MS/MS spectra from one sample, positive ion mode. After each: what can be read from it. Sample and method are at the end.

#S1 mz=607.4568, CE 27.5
[57.0708, 123] <C4H9+>,[67.0551, 126] <C5H7+>,[81.0706, 356] <C6H9+>,[95.0861, 141] <C7H11+>,[109.0653, 111] <C7H9O+>,[111.0444, 154] <C6H7O2+>,[137.0598, 1000] <C8H9O2+>,[231.1746, 107] <C16H23O+>
[249.1853, 133] <C16H25O2+>,[277.1799, 765] <C17H25O3+>,[295.1903, 107] <C17H27O4+>,[313.2736, 325] <C19H37O3+>,[351.2161, 100],[589.4456, 156]
Which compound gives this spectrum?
Tentative composition C36H63O7+. (p = 0.79).

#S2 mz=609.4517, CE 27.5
[55.0551, 155] <C4H7+>,[67.0551, 280] <C5H7+>,[79.0550, 214] <C6H7+>,[81.0706, 303] <C6H9+>,[91.0547, 189] <C7H7+>,[93.0705, 233] <C7H9+>,[95.0861, 249] <C7H11+>,[105.0704, 187] <C8H9+>
[119.0859, 171] <C9H11+>,[131.0857, 158] <C10H11+>,[145.1012, 188] <C11H13+>,[157.1013, 146] <C12H13+>,[183.1172, 148] <C14H15+>,[609.4520, 1000] <precursor>
Identity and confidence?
Ion formula C39H61O5+; adduct and structure open. (p = 0.95).

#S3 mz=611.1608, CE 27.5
[137.0236, 325] <C7H5O3+>,[287.0553, 597] <C15H11O6+>,[311.0551, 809] <C17H11O6+>,[323.0553, 567] <C18H11O6+>,[341.0659, 998] <C18H13O7+>,[353.0657, 667] <C19H13O7+>,[365.0658, 320],[395.0761, 551]
[407.0761, 287],[425.0868, 462],[443.0984, 443] <C22H19O10+>,[455.0973, 325],[473.1083, 1000] <C23H21O11+>,[497.1086, 293] <C25H21O11+>
What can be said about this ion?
Ion formula C27H31O16+; adduct and structure open. (p = 1.00).

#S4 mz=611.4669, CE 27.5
[67.0551, 467] <C5H7+>,[79.0549, 370] <C6H7+>,[81.0706, 491] <C6H9+>,[91.0548, 322] <C7H7+>,[93.0704, 363] <C7H9+>,[95.0861, 396] <C7H11+>,[105.0703, 319] <C8H9+>,[107.0860, 211] <C8H11+>
[119.0859, 271] <C9H11+>,[131.0857, 246] <C10H11+>,[133.1013, 239] <C10H13+>,[145.1013, 235] <C11H13+>,[147.1170, 213] <C11H15+>,[611.4670, 1000] <precursor>
Which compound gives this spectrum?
Ion formula C39H63O5+; adduct and structure open. (p = 0.99).

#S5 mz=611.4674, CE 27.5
[55.0552, 239] <C4H7+>,[67.0551, 535] <C5H7+>,[79.0550, 414] <C6H7+>,[81.0706, 521] <C6H9+>,[91.0548, 413] <C7H7+>,[93.0705, 469] <C7H9+>,[95.0861, 432] <C7H11+>,[105.0704, 377] <C8H9+>
[107.0860, 281] <C8H11+>,[119.0860, 329] <C9H11+>,[131.0857, 294] <C10H11+>,[133.1014, 261] <C10H13+>,[145.1014, 253] <C11H13+>,[611.4677, 1000] <precursor>
What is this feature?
Ion formula C39H63O5+; adduct and structure open. (p = 0.99).

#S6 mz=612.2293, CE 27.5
[69.0343, 39],[85.0291, 120] <C4H5O2+>,[97.0291, 32],[127.0394, 28],[145.0495, 28],[165.0700, 59] <C13H9+>,[167.0857, 38],[193.0645, 38]
[194.0730, 69],[210.0677, 42],[225.0912, 414] <C15H13O2+>,[253.0862, 552] <C16H13O3+>,[271.0966, 1000] <C16H15O4+>,[433.1498, 194] <C22H25O9+>
Annotation?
Ion C28H38NO14+, likely [M+NH4]+ of C28H34O14; structure open. (p = 0.99).

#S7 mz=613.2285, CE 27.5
[115.0547, 76] <C9H7+>,[117.0702, 105] <C9H9+>,[123.0444, 90] <C7H7O2+>,[137.0598, 224] <C8H9O2+>,[145.0649, 119] <C10H9O+>,[151.0391, 195] <C8H7O3+>,[167.0704, 1000] <C9H11O3+>,[173.0599, 211] <C11H9O2+>
[181.0496, 428] <C9H9O4+>,[191.0703, 228] <C11H11O3+>,[385.1282, 202] <C21H21O7+>,[387.1437, 119] <C21H23O7+>,[417.1544, 105] <C22H25O8+>,[613.2278, 398] <precursor>
Best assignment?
Tentative composition C32H37O12+. Likely class: Furanoid lignans. (p = 0.82).

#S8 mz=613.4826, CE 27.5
[67.0551, 543] <C5H7+>,[79.0549, 321] <C6H7+>,[81.0706, 572] <C6H9+>,[91.0549, 205] <C7H7+>,[93.0705, 379] <C7H9+>,[95.0861, 445] <C7H11+>,[105.0704, 212] <C8H9+>,[107.0859, 263] <C8H11+>
[109.1016, 229] <C8H13+>,[119.0859, 228] <C9H11+>,[121.1016, 211] <C9H13+>,[131.0857, 203] <C10H11+>,[133.1013, 192] <C10H13+>,[613.4828, 1000] <precursor>
What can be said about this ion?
Ion C39H65O5+, likely [M+H]+ of C39H64O5; structure open. Likely class: Glycerolipids. (p = 0.98).

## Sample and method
Study organism: Arundina graminifolia
Acquired on: Q Exactive
Dataset: Reference metabolome of Arundina graminifolia, several tissues, redundant spectra removed
